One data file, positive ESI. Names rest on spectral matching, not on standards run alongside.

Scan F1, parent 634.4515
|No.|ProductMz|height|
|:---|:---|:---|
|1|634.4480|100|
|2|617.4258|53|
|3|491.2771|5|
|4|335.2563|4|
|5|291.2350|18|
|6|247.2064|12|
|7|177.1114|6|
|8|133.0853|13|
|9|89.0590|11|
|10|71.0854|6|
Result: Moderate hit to Nonoxynol-9, CCCCCCCCCc1ccc(OCCOCCOCCOCCOCCOCCOCCOCCOCCO)cc1; C33H60O10 as [M+NH4]+. The formula is firmer than the structure. (Benzenoids / Phenol ethers). Retention time: 454 s.
Assigned peaks: 634.4480: C33H64NO10+ (precursor) | 617.4258: C33H61O10+ (NH3 lost) | 335.2563: C21H35O3+ | 291.2350: C19H31O2+ | 247.2064: C17H27O+ | 177.1114: C8H17O4+ | 133.0853: C6H13O3+ | 89.0590: C4H9O2+ | 71.0854: C5H11+

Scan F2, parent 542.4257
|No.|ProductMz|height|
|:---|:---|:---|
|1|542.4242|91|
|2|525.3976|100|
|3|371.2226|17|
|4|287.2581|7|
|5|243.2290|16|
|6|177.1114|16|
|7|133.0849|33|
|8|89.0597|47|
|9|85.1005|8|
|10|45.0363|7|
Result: Likely formula C27H56O9 ([M+NH4]+, ion C27H60NO9+). Likely class: Organooxygen compounds. Confidence 0.92. Retention time: 455 s.
Assigned peaks: 542.4242: C27H60NO9+ (precursor) | 525.3976: C27H57O9+ (NH3 lost) | 287.2581: C17H35O3+ | 177.1114: C8H17O4+ | 133.0849: C6H13O3+ | 89.0597: C4H9O2+ | 85.1005: C6H13+
Candidates for C27H56O9 [M+NH4]+, with the chance of each: CCCCCCCCCCCOCCOCCOCCOCCOCCOCCOCCOCCO 0.57 | none of these 0.43

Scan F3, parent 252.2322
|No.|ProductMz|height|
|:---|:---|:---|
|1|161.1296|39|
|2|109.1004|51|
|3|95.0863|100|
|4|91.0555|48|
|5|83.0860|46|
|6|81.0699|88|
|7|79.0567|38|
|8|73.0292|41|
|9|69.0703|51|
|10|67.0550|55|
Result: The ion is C16H30NO+. Confidence 1.00. Retention time: 461 s.
Assigned peaks: 109.1004: C8H13+ | 95.0863: C7H11+ | 91.0555: C7H7+ | 83.0860: C6H11+ | 81.0699: C6H9+ | 69.0703: C5H9+ | 67.0550: C5H7+

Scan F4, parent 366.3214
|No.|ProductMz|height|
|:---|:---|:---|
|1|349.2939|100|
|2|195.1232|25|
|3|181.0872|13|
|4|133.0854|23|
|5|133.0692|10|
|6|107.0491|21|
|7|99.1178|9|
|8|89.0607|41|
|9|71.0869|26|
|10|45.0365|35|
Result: Likely formula C19H40O5 ([M+NH4]+, ion C19H44NO5+). Likely class: Organooxygen compounds. Confidence 0.98. Retention time: 464 s.
Assigned peaks: 349.2939: C19H41O5+ (NH3 lost) | 195.1232: C8H19O5+ | 107.0491: C7H7O+ | 99.1178: C7H15+ | 71.0869: C5H11+
Candidates for C19H40O5 [M+NH4]+, with the chance of each: 2-[2-[2-(2-undecoxyethoxy)ethoxy]ethoxy]ethanol, CCCCCCCCCCCOCCOCCOCCOCCO 0.49 | 2-[2-[2-[2-(8-methyldecoxy)ethoxy]ethoxy]ethoxy]ethanol, CCC(C)CCCCCCCOCCOCCOCCOCCO 0.06 | 2-[2-[2-[2-(9-methyldecoxy)ethoxy]ethoxy]ethoxy]ethanol, CC(C)CCCCCCCCOCCOCCOCCOCCO 0.04 | 2-[2-[2-[2-(5-methyldecoxy)ethoxy]ethoxy]ethoxy]ethanol, CCCCCC(C)CCCCOCCOCCOCCOCCO 0.04 | 2-[2-[2-[2-(3-methyldecoxy)ethoxy]ethoxy]ethoxy]ethanol, CCCCCCCC(C)CCOCCOCCOCCOCCO 0.03 | none of these 0.34

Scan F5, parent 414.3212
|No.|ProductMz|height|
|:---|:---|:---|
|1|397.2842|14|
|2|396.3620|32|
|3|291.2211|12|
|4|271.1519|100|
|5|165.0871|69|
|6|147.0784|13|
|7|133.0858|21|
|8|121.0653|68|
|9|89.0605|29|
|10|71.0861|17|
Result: Likely formula C23H40O5 ([M+NH4]+, ion C23H44NO5+). Confidence 0.93. Retention time: 465 s.
Assigned peaks: 271.1519: C14H23O5+ | 121.0653: C8H9O+ | 71.0861: C5H11+
Candidates for C23H40O5 [M+NH4]+, with the chance of each: CCCCCCC(C)(C)c1ccc(OCCOCCOCCOCCO)cc1 0.30 | none of these 0.70

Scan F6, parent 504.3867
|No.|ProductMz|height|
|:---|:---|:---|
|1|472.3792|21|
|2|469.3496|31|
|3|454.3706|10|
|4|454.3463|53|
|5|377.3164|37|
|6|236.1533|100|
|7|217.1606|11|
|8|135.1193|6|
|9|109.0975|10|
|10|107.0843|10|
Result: The ion is C25H55NNaO7+. This ion alone may not settle the call. Confidence 0.92. Retention time: 471 s.
Assigned peaks: 217.1606: C15H21O+

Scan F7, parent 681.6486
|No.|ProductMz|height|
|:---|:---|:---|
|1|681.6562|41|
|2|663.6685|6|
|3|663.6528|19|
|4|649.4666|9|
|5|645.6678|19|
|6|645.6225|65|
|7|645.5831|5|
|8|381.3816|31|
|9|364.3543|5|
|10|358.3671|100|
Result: Not annotated. Retention time: 472 s.

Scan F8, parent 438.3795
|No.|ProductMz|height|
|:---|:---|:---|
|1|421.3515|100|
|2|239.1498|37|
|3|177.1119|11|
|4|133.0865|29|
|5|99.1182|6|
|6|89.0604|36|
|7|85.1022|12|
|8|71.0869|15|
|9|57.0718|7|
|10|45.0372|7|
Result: Likely formula C23H48O6 ([M+NH4]+, ion C23H52NO6+). Likely class: Organooxygen compounds. Confidence 0.99. Retention time: 477 s.
Assigned peaks: 421.3515: C23H49O6+ (NH3 lost) | 239.1498: C10H23O6+ | 99.1182: C7H15+ | 85.1022: C6H13+ | 71.0869: C5H11+
Candidates for C23H48O6 [M+NH4]+, with the chance of each: 2-[2-[2-[2-(2-tridecoxyethoxy)ethoxy]ethoxy]ethoxy]ethanol, CCCCCCCCCCCCCOCCOCCOCCOCCOCCO 0.13 | CC(C)CCCCCCCCCCOCCOCCOCCOCCOCCO 0.09 | CCCCCCCCCCC(C)COCCOCCOCCOCCOCCO (in silico) 0.03 | none of these 0.75

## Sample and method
Source given for the study: unidentified soil organisms
Mass spectrometer: TripleTOF 5600
Method: positive mode, TripleTOF 5600
Material: soil
Title: Nitrogen deposition soil samples
